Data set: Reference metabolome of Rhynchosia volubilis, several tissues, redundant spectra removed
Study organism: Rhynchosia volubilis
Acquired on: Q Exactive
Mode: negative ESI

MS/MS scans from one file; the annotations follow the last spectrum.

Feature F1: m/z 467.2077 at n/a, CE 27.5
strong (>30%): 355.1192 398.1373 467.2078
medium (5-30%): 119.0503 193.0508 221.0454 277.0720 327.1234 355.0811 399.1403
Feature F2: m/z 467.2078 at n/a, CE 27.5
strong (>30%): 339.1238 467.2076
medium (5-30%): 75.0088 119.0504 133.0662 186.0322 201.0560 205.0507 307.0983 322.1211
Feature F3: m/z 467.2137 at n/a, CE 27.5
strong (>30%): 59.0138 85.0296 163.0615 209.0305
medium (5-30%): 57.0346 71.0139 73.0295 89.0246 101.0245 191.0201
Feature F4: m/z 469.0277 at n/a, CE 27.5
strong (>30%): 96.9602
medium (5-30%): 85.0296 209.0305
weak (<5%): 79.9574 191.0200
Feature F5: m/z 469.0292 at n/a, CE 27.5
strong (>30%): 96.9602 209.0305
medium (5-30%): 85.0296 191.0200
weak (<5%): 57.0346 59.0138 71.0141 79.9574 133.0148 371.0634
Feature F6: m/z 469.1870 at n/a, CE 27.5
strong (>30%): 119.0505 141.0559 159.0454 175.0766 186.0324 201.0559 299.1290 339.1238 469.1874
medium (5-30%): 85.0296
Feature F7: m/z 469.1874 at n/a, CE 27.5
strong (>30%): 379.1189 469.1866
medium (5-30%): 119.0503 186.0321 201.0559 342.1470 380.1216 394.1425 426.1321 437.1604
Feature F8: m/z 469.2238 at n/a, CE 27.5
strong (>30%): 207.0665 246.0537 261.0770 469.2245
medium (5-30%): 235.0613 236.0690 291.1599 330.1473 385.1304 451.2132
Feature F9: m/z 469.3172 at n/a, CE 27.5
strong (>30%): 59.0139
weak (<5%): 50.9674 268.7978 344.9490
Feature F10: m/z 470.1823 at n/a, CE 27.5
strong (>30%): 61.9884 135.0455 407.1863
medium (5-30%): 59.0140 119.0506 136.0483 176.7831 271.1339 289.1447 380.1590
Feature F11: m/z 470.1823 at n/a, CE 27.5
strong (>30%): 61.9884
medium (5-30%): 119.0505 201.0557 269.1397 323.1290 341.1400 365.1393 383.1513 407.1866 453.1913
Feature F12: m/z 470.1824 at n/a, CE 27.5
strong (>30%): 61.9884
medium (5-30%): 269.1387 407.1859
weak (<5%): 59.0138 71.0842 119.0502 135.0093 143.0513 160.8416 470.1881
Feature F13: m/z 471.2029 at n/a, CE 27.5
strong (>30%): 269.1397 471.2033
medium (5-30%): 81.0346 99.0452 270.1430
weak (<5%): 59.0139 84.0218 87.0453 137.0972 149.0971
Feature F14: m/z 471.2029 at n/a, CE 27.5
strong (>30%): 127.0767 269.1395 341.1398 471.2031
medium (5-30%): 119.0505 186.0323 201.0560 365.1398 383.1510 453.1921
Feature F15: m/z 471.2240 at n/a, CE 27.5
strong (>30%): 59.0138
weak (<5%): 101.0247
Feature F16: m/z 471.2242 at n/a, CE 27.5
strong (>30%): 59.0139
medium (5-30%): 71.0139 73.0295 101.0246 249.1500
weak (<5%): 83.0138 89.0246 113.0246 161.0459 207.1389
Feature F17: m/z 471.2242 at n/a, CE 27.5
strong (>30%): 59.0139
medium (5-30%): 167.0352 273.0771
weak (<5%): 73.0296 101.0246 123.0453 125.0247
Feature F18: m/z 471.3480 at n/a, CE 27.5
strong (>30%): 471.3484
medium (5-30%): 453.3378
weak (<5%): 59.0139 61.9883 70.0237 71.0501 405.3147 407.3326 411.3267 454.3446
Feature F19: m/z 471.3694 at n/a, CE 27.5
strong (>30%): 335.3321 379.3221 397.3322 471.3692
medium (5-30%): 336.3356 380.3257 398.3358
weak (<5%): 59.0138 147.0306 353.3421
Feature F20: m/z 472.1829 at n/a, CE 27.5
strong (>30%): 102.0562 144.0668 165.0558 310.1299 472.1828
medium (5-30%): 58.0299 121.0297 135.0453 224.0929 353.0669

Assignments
F1 (467.2077): Peaks explained: 355.1192 C20H19O6-, 327.1234 C19H19O5-, 193.0508 C10H9O4-. C27H31O7-; most likely C27H32O7 as [M-H]-. No structure assigned. Estimated probability 0.81.
F2 (467.2078): Composition C27H31O7-; not identified further.
F3 (467.2137): Composition C20H35O12-; not identified further. Likely class: Fatty Acyls. Estimated probability 1.00.
F4 (469.0277): Unknown.
F5 (469.0292): Unassigned.
F6 (469.1870): Composition C26H29O8-; not identified further. Estimated probability 0.99.
F7 (469.1874): Best ion formula, uncertain: C26H29O8-.
F8 (469.2238): Composition C27H33O7-; not identified further. Estimated probability 1.00.
F9 (469.3172): Composition C26H45O7-; not identified further.
F10 (470.1823): The ion is best explained as C25H28NO8-.
F11 (470.1823): Best ion formula, uncertain: C25H28NO8-.
F12 (470.1824): Unknown.
F13 (471.2029): Level 4: C26H32O8 | [M-H]-.
F14 (471.2029): C26H31O8-; most likely C26H32O8 as [M-H]-. No structure assigned.
F15 (471.2240): Formula only (level 4): C23H36O10, [M-H]-.
F16 (471.2242): Ion C23H35O10-; neutral C23H36O10, RDBE 6; structure open.
F17 (471.2242): Unassigned.
F18 (471.3480): Composition C30H47O4-; not identified further. Likely class: Prenol lipids. Estimated probability 1.00.
F19 (471.3694): Peaks explained: 397.3322 C24H45O4-, 379.3221 C24H43O3-, 335.3321 C23H43O-. Composition C27H51O6-; not identified further. Estimated probability 1.00.
F20 (472.1829): C21H30NO11-; most likely C21H31NO11 as [M-H]-. No structure assigned.
